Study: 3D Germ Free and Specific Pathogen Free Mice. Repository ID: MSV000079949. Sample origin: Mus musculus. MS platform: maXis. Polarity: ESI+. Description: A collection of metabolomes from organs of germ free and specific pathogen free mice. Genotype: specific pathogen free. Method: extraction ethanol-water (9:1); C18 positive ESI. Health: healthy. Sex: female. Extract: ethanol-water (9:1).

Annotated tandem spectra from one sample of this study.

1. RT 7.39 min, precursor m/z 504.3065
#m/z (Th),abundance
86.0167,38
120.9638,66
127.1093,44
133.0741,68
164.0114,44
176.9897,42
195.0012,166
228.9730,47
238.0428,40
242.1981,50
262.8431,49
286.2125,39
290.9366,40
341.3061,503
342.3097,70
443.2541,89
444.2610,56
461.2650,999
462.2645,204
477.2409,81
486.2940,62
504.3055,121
[M+Na]+ of C23H48NO7P. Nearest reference: LPE 18:0; the fit is partial. Branching and the place of the chain on the backbone are not determined. Compound class: lysophosphatidylethanolamine.
Peak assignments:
- 341.3061: C21H41O3+ (C2H7NNaO4P lost)
- 443.2541: C21H41NaO6P+ (C2H7NO lost)
- 461.2650: C21H43NaO7P+ (C2H5N lost)
- 504.3055: C23H48NNaO7P+ precursor

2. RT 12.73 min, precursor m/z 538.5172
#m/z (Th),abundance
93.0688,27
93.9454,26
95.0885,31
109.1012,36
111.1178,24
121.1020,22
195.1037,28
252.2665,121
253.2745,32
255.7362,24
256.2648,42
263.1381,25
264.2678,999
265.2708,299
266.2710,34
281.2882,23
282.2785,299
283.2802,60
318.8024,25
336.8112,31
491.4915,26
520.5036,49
Head-group and chain ions give ceramide: Cer 18:1;O2/16:0, C34H67NO3, [M+H]+.
Peak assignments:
- 256.2648: C16H34NO+
- 264.2678: C18H34N+
- 282.2785: C18H36NO+

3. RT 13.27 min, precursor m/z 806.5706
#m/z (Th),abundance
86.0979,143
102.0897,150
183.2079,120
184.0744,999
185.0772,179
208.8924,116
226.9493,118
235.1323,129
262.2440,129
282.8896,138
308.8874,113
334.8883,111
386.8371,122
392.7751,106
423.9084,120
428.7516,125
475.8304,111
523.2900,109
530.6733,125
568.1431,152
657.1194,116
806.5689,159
Fragments are those of a phosphatidylcholine. Mass fits PC 38:6, C46H80NO8P, as [M+H]+.
Peak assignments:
- 184.0744: C5H15NO4P+
- 235.1323: C14H19O3+
- 806.5689: C46H81NO8P+ precursor

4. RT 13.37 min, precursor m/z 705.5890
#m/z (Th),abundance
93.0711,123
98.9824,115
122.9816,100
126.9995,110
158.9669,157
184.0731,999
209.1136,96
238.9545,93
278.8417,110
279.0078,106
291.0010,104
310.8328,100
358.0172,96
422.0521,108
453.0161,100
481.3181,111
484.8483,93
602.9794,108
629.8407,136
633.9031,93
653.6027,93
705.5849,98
Level 3: SM 34:0;O2 | C39H81N2O6P | [M+H]+.
Peak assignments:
- 184.0731: C5H15NO4P+
- 705.5849: C39H82N2O6P+ precursor
